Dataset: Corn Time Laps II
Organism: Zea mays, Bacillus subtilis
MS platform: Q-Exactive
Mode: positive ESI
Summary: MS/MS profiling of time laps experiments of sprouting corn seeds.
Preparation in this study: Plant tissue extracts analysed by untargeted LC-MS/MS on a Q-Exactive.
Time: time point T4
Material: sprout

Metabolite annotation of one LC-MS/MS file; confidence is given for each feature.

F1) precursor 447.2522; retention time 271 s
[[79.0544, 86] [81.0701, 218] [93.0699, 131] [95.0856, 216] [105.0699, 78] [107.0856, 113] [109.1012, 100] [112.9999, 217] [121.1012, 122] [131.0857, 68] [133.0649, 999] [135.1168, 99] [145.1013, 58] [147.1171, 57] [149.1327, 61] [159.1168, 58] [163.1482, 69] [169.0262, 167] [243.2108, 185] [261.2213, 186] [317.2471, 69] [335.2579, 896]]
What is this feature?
Ion C22H40O7P+, likely [M+H]+ of C22H39O7P; structure open. Confidence 0.95.
Fragment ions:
- 335.2579: C21H35O3+
- 317.2471: C21H33O2+
- 261.2213: C18H29O+
- 243.2108: C18H27+
- 169.0262: C4H10O5P+
- 163.1482: C12H19+
- 159.1168: C12H15+
- 149.1327: C11H17+
- 147.1171: C11H15+
- 145.1013: C11H13+
- 135.1168: C10H15+
- 133.0649: C9H9O+
- 131.0857: C10H11+
- 121.1012: C9H13+
- 112.9999: CH6O4P+
- 109.1012: C8H13+
- 107.0856: C8H11+
- 105.0699: C8H9+
- 95.0856: C7H11+
- 93.0699: C7H9+
- 81.0701: C6H9+
- 79.0544: C6H7+
Candidates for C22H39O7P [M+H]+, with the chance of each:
- CCC=CCC=CCC=CCCCCCCCC(=O)OCC(O)COP(=O)(O)OC (in silico): 0.11
- CCC=CCC=CCC=CCCCCCCCC(=O)OC(CO)COP(=O)(O)OC (in silico): 0.04
- not listed: 0.85

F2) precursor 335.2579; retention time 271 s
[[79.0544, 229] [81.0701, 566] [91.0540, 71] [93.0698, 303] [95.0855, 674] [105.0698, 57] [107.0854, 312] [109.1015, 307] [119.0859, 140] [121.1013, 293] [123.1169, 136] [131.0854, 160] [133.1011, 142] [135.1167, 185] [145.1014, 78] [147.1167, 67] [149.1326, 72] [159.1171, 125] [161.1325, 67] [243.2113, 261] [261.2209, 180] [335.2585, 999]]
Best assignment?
Ion formula C21H35O3+; adduct and structure open. Confidence 1.00.
Fragment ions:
- 335.2585: C21H35O3+ precursor
- 261.2209: C18H29O+ (loss of C3H6O2)
- 243.2113: C18H27+ (loss of C3H8O3)
- 161.1325: C12H17+
- 159.1171: C12H15+
- 149.1326: C11H17+
- 147.1167: C11H15+
- 145.1014: C11H13+
- 135.1167: C10H15+
- 133.1011: C10H13+
- 131.0854: C10H11+
- 123.1169: C9H15+
- 121.1013: C9H13+
- 119.0859: C9H11+
- 109.1015: C8H13+
- 107.0854: C8H11+
- 105.0698: C8H9+
- 95.0855: C7H11+
- 93.0698: C7H9+
- 91.0540: C7H7+
- 81.0701: C6H9+
- 79.0544: C6H7+

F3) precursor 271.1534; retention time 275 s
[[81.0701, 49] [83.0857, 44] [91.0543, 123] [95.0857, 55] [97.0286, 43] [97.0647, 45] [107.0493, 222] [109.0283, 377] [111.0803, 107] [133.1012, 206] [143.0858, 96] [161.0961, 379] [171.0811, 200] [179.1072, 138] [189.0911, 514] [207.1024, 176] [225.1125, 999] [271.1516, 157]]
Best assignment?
Ion C14H23O5+, likely [M+H]+ of C14H22O5; structure open. Confidence 0.97.
Fragment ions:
- 271.1516: C14H23O5+ precursor
- 225.1125: C12H17O4+ (loss of C2H6O)
- 207.1024: C12H15O3+ (loss of C2H8O2)
- 189.0911: C12H13O2+ (loss of C2H10O3)
- 179.1072: C11H15O2+ (loss of C3H8O3)
- 171.0811: C12H11O+
- 161.0961: C11H13O+
- 143.0858: C11H11+
- 133.1012: C10H13+
- 111.0803: C7H11O+
- 109.0283: C6H5O2+
- 107.0493: C7H7O+
- 97.0647: C6H9O+
- 97.0286: C5H5O2+
- 95.0857: C7H11+
- 91.0543: C7H7+
- 83.0857: C6H11+
- 81.0701: C6H9+

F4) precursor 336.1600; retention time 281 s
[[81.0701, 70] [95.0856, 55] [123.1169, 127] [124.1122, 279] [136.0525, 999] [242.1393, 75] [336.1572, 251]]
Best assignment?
Precursor ion composition C21H22NO3+; no structure assigned.
Fragment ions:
- 336.1572: C21H22NO3+ precursor
- 136.0525: C8H8O2+•
- 124.1122: C8H14N+
- 123.1169: C9H15+
- 95.0856: C7H11+
- 81.0701: C6H9+

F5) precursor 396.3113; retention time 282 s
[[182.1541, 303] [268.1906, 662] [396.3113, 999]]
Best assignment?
The ion is best explained as C23H42NO4+.
Fragment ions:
- 396.3113: C23H42NO4+ precursor
- 268.1906: C15H26NO3+
- 182.1541: C11H20NO+

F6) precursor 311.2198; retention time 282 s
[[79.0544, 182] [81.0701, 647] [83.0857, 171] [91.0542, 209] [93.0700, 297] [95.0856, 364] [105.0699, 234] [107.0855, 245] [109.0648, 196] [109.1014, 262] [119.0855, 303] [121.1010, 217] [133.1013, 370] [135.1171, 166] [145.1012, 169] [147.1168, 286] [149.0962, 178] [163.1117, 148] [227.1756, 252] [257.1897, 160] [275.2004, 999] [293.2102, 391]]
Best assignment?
Ion formula C18H31O4+; adduct and structure open. Class: Fatty Acyls. Confidence 1.00.
Fragment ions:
- 293.2102: C18H29O3+ (loss of H2O)
- 275.2004: C18H27O2+ (loss of 2 H2O)
- 257.1897: C18H25O+ (loss of 3 H2O)
- 163.1117: C11H15O+
- 149.0962: C10H13O+
- 147.1168: C11H15+
- 145.1012: C11H13+
- 135.1171: C10H15+
- 133.1013: C10H13+
- 121.1010: C9H13+
- 119.0855: C9H11+
- 109.1014: C8H13+
- 109.0648: C7H9O+
- 107.0855: C8H11+
- 105.0699: C8H9+
- 95.0856: C7H11+
- 93.0700: C7H9+
- 91.0542: C7H7+
- 83.0857: C6H11+
- 81.0701: C6H9+
- 79.0544: C6H7+

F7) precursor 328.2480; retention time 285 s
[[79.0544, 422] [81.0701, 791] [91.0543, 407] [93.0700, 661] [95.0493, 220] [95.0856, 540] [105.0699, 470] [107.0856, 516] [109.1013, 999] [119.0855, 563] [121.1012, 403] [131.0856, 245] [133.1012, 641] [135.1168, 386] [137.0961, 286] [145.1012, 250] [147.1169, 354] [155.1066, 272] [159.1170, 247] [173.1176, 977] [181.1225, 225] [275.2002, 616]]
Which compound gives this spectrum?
Ion formula C18H34NO4+; adduct and structure open. Confidence 1.00.
Fragment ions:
- 275.2002: C18H27O2+ (loss of 2 H2O + NH3)
- 181.1225: C11H17O2+
- 173.1176: C9H17O3+
- 159.1170: C12H15+
- 155.1066: C9H15O2+
- 147.1169: C11H15+
- 145.1012: C11H13+
- 137.0961: C9H13O+
- 135.1168: C10H15+
- 133.1012: C10H13+
- 131.0856: C10H11+
- 121.1012: C9H13+
- 119.0855: C9H11+
- 109.1013: C8H13+
- 107.0856: C8H11+
- 105.0699: C8H9+
- 95.0856: C7H11+
- 95.0493: C6H7O+
- 93.0700: C7H9+
- 91.0543: C7H7+
- 81.0701: C6H9+
- 79.0544: C6H7+

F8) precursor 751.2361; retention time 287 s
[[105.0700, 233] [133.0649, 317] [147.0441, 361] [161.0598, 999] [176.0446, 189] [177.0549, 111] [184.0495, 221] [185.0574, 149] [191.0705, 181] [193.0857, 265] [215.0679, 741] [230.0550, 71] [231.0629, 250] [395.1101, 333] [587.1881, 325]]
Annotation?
Ion C40H40NaO13+, likely [M+Na]+ of C40H40O13; structure open. Confidence 0.93.
Fragment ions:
- 587.1881: C31H32NaO10+
- 395.1101: C20H20NaO7+
- 231.0629: C11H12NaO4+
- 215.0679: C11H12NaO3+
- 193.0857: C11H13O3+
- 191.0705: C11H11O3+
- 185.0574: C10H10NaO2+
- 184.0495: C10H9NaO2+•
- 177.0549: C10H9O3+
- 176.0446: C8H9NaO3+•
- 161.0598: C10H9O2+
- 147.0441: C9H7O2+
- 133.0649: C9H9O+
- 105.0700: C8H9+

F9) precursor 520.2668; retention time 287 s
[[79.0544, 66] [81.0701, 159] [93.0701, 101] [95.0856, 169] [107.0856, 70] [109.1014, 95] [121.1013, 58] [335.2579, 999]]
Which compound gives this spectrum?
Ion formula C24H43NO9P+; adduct and structure open. Class: Glycerophospholipids. Confidence 0.99.
Fragment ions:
- 335.2579: C21H35O3+
- 121.1013: C9H13+
- 109.1014: C8H13+
- 107.0856: C8H11+
- 95.0856: C7H11+
- 93.0701: C7H9+
- 81.0701: C6H9+
- 79.0544: C6H7+

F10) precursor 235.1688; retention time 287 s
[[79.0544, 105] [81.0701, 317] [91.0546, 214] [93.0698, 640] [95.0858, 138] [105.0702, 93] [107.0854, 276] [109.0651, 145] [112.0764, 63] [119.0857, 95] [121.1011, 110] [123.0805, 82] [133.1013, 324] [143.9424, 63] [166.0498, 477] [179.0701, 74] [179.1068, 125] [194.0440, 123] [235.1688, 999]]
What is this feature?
Ion formula C15H23O2+; adduct and structure open. Confidence 0.99.
Fragment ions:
- 235.1688: C15H23O2+ precursor
- 179.1068: C11H15O2+ (loss of C4H8)
- 133.1013: C10H13+
- 123.0805: C8H11O+
- 121.1011: C9H13+
- 119.0857: C9H11+
- 109.0651: C7H9O+
- 107.0854: C8H11+
- 105.0702: C8H9+
- 95.0858: C7H11+
- 93.0698: C7H9+
- 91.0546: C7H7+
- 81.0701: C6H9+
- 79.0544: C6H7+

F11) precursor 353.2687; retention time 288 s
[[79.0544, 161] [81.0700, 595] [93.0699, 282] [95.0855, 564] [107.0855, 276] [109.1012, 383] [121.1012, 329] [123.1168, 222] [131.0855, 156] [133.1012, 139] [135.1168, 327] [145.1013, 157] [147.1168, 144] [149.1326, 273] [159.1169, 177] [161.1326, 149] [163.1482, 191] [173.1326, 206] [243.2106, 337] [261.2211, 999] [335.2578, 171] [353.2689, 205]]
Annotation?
Ion formula C21H37O4+; adduct and structure open. Confidence 1.00.
Fragment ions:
- 353.2689: C21H37O4+ precursor
- 335.2578: C21H35O3+ (loss of H2O)
- 261.2211: C18H29O+ (loss of C3H8O3)
- 243.2106: C18H27+
- 173.1326: C13H17+
- 163.1482: C12H19+
- 161.1326: C12H17+
- 159.1169: C12H15+
- 149.1326: C11H17+
- 147.1168: C11H15+
- 145.1013: C11H13+
- 135.1168: C10H15+
- 133.1012: C10H13+
- 131.0855: C10H11+
- 123.1168: C9H15+
- 121.1012: C9H13+
- 109.1012: C8H13+
- 107.0855: C8H11+
- 95.0855: C7H11+
- 93.0699: C7H9+
- 81.0700: C6H9+
- 79.0544: C6H7+

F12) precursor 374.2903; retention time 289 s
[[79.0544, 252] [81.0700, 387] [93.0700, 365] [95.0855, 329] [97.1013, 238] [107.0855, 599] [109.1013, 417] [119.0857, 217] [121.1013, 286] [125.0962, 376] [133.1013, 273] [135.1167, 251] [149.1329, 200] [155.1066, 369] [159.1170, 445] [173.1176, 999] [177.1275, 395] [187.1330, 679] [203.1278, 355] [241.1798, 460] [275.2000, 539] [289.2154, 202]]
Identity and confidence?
Ion C20H40NO5+, likely [M+NH4]+ of C20H36O5; structure open. Confidence 0.94.
Fragment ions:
- 289.2154: C19H29O2+ (loss of CH11NO3)
- 275.2000: C18H27O2+ (loss of C2H13NO3)
- 241.1798: C14H25O3+
- 203.1278: C10H19O4+
- 187.1330: C10H19O3+
- 177.1275: C12H17O+
- 173.1176: C9H17O3+
- 159.1170: C12H15+
- 155.1066: C9H15O2+
- 149.1329: C11H17+
- 135.1167: C10H15+
- 133.1013: C10H13+
- 125.0962: C8H13O+
- 121.1013: C9H13+
- 119.0857: C9H11+
- 109.1013: C8H13+
- 107.0855: C8H11+
- 97.1013: C7H13+
- 95.0855: C7H11+
- 93.0700: C7H9+
- 81.0700: C6H9+
- 79.0544: C6H7+

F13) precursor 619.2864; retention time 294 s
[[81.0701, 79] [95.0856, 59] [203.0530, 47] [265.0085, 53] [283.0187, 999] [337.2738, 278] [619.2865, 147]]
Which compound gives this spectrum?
Lipid LPI 18:2 (C27H49O12P, [M+Na]+); chains and positions are not fixed. Confidence 0.92.
Fragment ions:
- 619.2865: C27H49NaO12P+ precursor
- 337.2738: C21H37O3+
- 283.0187: C6H13NaO9P+
- 265.0085: C6H11NaO8P+
- 203.0530: C6H12NaO6+
- 95.0856: C7H11+
- 81.0701: C6H9+

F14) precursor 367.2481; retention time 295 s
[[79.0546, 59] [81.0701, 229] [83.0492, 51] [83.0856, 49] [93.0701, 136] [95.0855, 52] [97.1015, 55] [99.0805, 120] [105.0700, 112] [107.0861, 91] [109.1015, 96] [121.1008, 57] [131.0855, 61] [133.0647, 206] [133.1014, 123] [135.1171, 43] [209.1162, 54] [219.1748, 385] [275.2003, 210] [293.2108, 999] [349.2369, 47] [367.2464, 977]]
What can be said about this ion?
Ion formula probably C21H35O5+. Confidence 0.85.
Fragment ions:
- 367.2464: C21H35O5+ precursor
- 349.2369: C21H33O4+ (loss of H2O)
- 293.2108: C18H29O3+ (loss of C3H6O2)
- 275.2003: C18H27O2+ (loss of C3H8O3)
- 219.1748: C15H23O+
- 209.1162: C12H17O3+
- 135.1171: C10H15+
- 133.1014: C10H13+
- 133.0647: C9H9O+
- 131.0855: C10H11+
- 121.1008: C9H13+
- 109.1015: C8H13+
- 107.0861: C8H11+
- 105.0700: C8H9+
- 99.0805: C6H11O+
- 97.1015: C7H13+
- 95.0855: C7H11+
- 93.0701: C7H9+
- 83.0856: C6H11+
- 83.0492: C5H7O+
- 81.0701: C6H9+
- 79.0546: C6H7+

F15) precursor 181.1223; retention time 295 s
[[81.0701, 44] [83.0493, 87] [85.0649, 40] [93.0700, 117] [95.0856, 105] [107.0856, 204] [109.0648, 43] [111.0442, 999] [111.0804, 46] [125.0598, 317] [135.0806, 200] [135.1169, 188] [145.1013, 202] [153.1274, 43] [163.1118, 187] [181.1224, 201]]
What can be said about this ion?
Ion formula C11H17O2+; adduct and structure open. Confidence 1.00.
Fragment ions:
- 181.1224: C11H17O2+ precursor
- 163.1118: C11H15O+ (loss of H2O)
- 153.1274: C10H17O+ (loss of CO)
- 145.1013: C11H13+ (loss of 2 H2O)
- 135.1169: C10H15+ (loss of CH2O2)
- 135.0806: C9H11O+ (loss of C2H6O)
- 125.0598: C7H9O2+ (loss of C4H8)
- 111.0804: C7H11O+ (loss of C4H6O)
- 111.0442: C6H7O2+ (loss of C5H10)
- 109.0648: C7H9O+ (loss of C4H8O)
- 107.0856: C8H11+ (loss of C3H6O2)
- 95.0856: C7H11+ (loss of C4H6O2)
- 93.0700: C7H9+ (loss of C4H8O2)
- 85.0649: C5H9O+ (loss of C6H8O)
- 83.0493: C5H7O+ (loss of C6H10O)
- 81.0701: C6H9+

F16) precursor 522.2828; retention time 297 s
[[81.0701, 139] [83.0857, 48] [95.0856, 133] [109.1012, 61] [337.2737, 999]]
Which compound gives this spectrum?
Ion formula C24H45NO9P+; adduct and structure open. Class: Glycerophospholipids. Confidence 0.99.
Fragment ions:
- 337.2737: C21H37O3+
- 109.1012: C8H13+
- 95.0856: C7H11+
- 83.0857: C6H11+
- 81.0701: C6H9+

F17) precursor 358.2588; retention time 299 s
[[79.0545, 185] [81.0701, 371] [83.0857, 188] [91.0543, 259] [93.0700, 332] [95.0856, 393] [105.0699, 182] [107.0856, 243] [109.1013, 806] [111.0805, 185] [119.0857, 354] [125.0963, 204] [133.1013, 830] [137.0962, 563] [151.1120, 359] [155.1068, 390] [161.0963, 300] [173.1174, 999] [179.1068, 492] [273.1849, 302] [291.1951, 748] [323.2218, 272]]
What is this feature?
Ion C19H36NO5+, likely [M+NH4]+ of C19H32O5; structure open. Confidence 0.90.
Fragment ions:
- 323.2218: C19H31O4+ (loss of H2O + NH3)
- 291.1951: C18H27O3+ (loss of CH9NO2)
- 273.1849: C18H25O2+ (loss of CH11NO3)
- 179.1068: C11H15O2+
- 173.1174: C9H17O3+
- 161.0963: C11H13O+
- 155.1068: C9H15O2+
- 151.1120: C10H15O+
- 137.0962: C9H13O+
- 133.1013: C10H13+
- 125.0963: C8H13O+
- 119.0857: C9H11+
- 111.0805: C7H11O+
- 109.1013: C8H13+
- 107.0856: C8H11+
- 105.0699: C8H9+
- 95.0856: C7H11+
- 93.0700: C7H9+
- 91.0543: C7H7+
- 83.0857: C6H11+
- 81.0701: C6H9+
- 79.0545: C6H7+

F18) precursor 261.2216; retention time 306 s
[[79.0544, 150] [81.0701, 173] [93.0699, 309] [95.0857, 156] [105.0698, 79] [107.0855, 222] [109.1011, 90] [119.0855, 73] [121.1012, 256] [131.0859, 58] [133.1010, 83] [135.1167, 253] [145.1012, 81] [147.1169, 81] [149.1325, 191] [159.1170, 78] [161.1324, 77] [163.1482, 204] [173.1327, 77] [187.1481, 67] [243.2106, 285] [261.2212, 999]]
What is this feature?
Ion formula C18H29O+; adduct and structure open. Class: Fatty Acyls. Confidence 1.00.
Fragment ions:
- 261.2212: C18H29O+ precursor
- 243.2106: C18H27+ (loss of H2O)
- 187.1481: C14H19+ (loss of C4H10O)
- 173.1327: C13H17+ (loss of C5H12O)
- 163.1482: C12H19+ (loss of C6H10O)
- 161.1324: C12H17+
- 159.1170: C12H15+
- 149.1325: C11H17+
- 147.1169: C11H15+
- 145.1012: C11H13+
- 135.1167: C10H15+
- 133.1010: C10H13+
- 131.0859: C10H11+
- 121.1012: C9H13+
- 119.0855: C9H11+
- 109.1011: C8H13+
- 107.0855: C8H11+
- 105.0698: C8H9+
- 95.0857: C7H11+
- 93.0699: C7H9+
- 81.0701: C6H9+
- 79.0544: C6H7+

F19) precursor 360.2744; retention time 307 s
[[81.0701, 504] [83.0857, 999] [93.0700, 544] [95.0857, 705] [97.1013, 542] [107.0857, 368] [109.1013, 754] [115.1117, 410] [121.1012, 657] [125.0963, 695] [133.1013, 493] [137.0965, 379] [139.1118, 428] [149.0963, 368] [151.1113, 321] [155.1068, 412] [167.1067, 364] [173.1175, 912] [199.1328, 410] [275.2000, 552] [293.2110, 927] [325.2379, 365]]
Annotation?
Ion C19H38NO5+, likely [M+NH4]+ of C19H34O5; structure open. Confidence 0.97.
Fragment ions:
- 325.2379: C19H33O4+ (loss of H2O + NH3)
- 293.2110: C18H29O3+ (loss of CH9NO2)
- 275.2000: C18H27O2+ (loss of CH11NO3)
- 199.1328: C11H19O3+
- 173.1175: C9H17O3+
- 167.1067: C10H15O2+
- 155.1068: C9H15O2+
- 151.1113: C10H15O+
- 149.0963: C10H13O+
- 139.1118: C9H15O+
- 137.0965: C9H13O+
- 133.1013: C10H13+
- 125.0963: C8H13O+
- 121.1012: C9H13+
- 115.1117: C7H15O+
- 109.1013: C8H13+
- 107.0857: C8H11+
- 97.1013: C7H13+
- 95.0857: C7H11+
- 93.0700: C7H9+
- 83.0857: C6H11+
- 81.0701: C6H9+

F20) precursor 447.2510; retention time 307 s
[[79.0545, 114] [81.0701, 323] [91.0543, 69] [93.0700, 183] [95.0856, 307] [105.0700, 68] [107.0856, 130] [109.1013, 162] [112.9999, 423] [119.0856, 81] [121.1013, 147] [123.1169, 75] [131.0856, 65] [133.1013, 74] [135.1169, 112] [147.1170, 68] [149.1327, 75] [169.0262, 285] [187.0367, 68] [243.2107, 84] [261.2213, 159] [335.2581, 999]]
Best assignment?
Ion C22H40O7P+, likely [M+H]+ of C22H39O7P; structure open. Class: Glycerophospholipids. Confidence 0.98.
Fragment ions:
- 335.2581: C21H35O3+
- 261.2213: C18H29O+
- 243.2107: C18H27+
- 187.0367: C4H12O6P+
- 169.0262: C4H10O5P+
- 149.1327: C11H17+
- 147.1170: C11H15+
- 135.1169: C10H15+
- 133.1013: C10H13+
- 131.0856: C10H11+
- 123.1169: C9H15+
- 121.1013: C9H13+
- 119.0856: C9H11+
- 112.9999: CH6O4P+
- 109.1013: C8H13+
- 107.0856: C8H11+
- 105.0700: C8H9+
- 95.0856: C7H11+
- 93.0700: C7H9+
- 91.0543: C7H7+
- 81.0701: C6H9+
- 79.0545: C6H7+
Candidates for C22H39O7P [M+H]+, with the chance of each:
- CCC=CCC=CCC=CCCCCCCCC(=O)OCC(O)COP(=O)(O)OC (in silico): 0.11
- CCC=CCC=CCC=CCCCCCCCC(=O)OC(CO)COP(=O)(O)OC (in silico): 0.04
- not listed: 0.85

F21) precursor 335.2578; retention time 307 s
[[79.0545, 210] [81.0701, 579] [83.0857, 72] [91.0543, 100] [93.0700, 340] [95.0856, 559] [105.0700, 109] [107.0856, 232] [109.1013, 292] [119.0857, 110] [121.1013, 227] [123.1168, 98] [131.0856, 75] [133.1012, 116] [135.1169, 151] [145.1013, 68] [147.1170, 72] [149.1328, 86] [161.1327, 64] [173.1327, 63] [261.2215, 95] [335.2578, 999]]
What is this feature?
Ion formula C21H35O3+; adduct and structure open. Confidence 1.00.
Fragment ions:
- 335.2578: C21H35O3+ precursor
- 261.2215: C18H29O+ (loss of C3H6O2)
- 173.1327: C13H17+
- 161.1327: C12H17+
- 149.1328: C11H17+
- 147.1170: C11H15+
- 145.1013: C11H13+
- 135.1169: C10H15+
- 133.1012: C10H13+
- 131.0856: C10H11+
- 123.1168: C9H15+
- 121.1013: C9H13+
- 119.0857: C9H11+
- 109.1013: C8H13+
- 107.0856: C8H11+
- 105.0700: C8H9+
- 95.0856: C7H11+
- 93.0700: C7H9+
- 91.0543: C7H7+
- 83.0857: C6H11+
- 81.0701: C6H9+
- 79.0545: C6H7+

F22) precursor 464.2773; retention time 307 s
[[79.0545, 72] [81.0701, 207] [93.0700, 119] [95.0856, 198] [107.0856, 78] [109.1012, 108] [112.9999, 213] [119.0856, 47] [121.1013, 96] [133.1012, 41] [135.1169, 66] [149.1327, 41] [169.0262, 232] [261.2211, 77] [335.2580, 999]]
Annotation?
Ion C22H43NO7P+, likely [M+NH4]+ of C22H39O7P; structure open. Confidence 0.98.
Fragment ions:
- 335.2580: C21H35O3+
- 261.2211: C18H29O+
- 169.0262: C4H10O5P+
- 149.1327: C11H17+
- 135.1169: C10H15+
- 133.1012: C10H13+
- 121.1013: C9H13+
- 119.0856: C9H11+
- 112.9999: CH6O4P+
- 109.1012: C8H13+
- 107.0856: C8H11+
- 95.0856: C7H11+
- 93.0700: C7H9+
- 81.0701: C6H9+
- 79.0545: C6H7+
Candidates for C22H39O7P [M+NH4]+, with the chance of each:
- CCC=CCC=CCC=CCCCCCCCC(=O)OCC(O)COP(=O)(O)OC (in silico): 0.16
- CCC=CCC=CCC=CCCCCCCCC(=O)OC(CO)COP(=O)(O)OC (in silico): 0.03
- not listed: 0.81

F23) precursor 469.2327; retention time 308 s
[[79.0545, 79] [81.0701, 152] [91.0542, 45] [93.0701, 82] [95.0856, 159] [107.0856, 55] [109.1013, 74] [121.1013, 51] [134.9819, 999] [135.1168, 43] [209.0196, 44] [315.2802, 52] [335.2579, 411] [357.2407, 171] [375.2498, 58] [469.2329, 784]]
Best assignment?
Ion C22H39NaO7P+, likely [M+Na]+ of C22H39O7P; structure open. Confidence 0.97.
Fragment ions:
- 469.2329: C22H39NaO7P+ precursor
- 375.2498: C21H36NaO4+ (loss of CH3O3P)
- 335.2579: C21H35O3+
- 209.0196: C4H11NaO6P+
- 135.1168: C10H15+
- 134.9819: CH5NaO4P+
- 121.1013: C9H13+
- 109.1013: C8H13+
- 107.0856: C8H11+
- 95.0856: C7H11+
- 93.0701: C7H9+
- 91.0542: C7H7+
- 81.0701: C6H9+
- 79.0545: C6H7+

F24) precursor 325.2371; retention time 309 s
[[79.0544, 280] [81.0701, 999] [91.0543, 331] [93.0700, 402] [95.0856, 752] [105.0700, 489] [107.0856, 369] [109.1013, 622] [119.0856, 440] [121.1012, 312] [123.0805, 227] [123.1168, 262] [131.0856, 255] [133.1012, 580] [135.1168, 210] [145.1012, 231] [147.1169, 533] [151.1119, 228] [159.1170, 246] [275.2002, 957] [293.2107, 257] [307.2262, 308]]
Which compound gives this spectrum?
Ion formula C19H33O4+; adduct and structure open. Confidence 1.00.
Fragment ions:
- 307.2262: C19H31O3+ (loss of H2O)
- 293.2107: C18H29O3+ (loss of CH4O)
- 275.2002: C18H27O2+ (loss of CH6O2)
- 159.1170: C12H15+
- 151.1119: C10H15O+
- 147.1169: C11H15+
- 145.1012: C11H13+
- 135.1168: C10H15+
- 133.1012: C10H13+
- 131.0856: C10H11+
- 123.1168: C9H15+
- 123.0805: C8H11O+
- 121.1012: C9H13+
- 119.0856: C9H11+
- 109.1013: C8H13+
- 107.0856: C8H11+
- 105.0700: C8H9+
- 95.0856: C7H11+
- 93.0700: C7H9+
- 91.0543: C7H7+
- 81.0701: C6H9+
- 79.0544: C6H7+

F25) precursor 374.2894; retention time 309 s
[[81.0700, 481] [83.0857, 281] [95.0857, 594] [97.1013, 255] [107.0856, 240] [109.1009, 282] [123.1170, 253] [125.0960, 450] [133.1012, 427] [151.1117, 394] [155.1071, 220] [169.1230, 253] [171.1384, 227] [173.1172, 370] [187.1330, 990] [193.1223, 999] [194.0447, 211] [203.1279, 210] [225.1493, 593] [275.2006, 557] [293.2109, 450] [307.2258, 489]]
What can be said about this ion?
Ion C20H40NO5+, likely [M+NH4]+ of C20H36O5; structure open. Confidence 0.97.
Fragment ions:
- 307.2258: C19H31O3+ (loss of CH9NO2)
- 293.2109: C18H29O3+ (loss of C2H11NO2)
- 275.2006: C18H27O2+ (loss of C2H13NO3)
- 203.1279: C10H19O4+
- 193.1223: C12H17O2+
- 187.1330: C10H19O3+
- 173.1172: C9H17O3+
- 171.1384: C10H19O2+
- 169.1230: C10H17O2+
- 155.1071: C9H15O2+
- 151.1117: C10H15O+
- 133.1012: C10H13+
- 125.0960: C8H13O+
- 123.1170: C9H15+
- 109.1009: C8H13+
- 107.0856: C8H11+
- 97.1013: C7H13+
- 95.0857: C7H11+
- 83.0857: C6H11+
- 81.0700: C6H9+
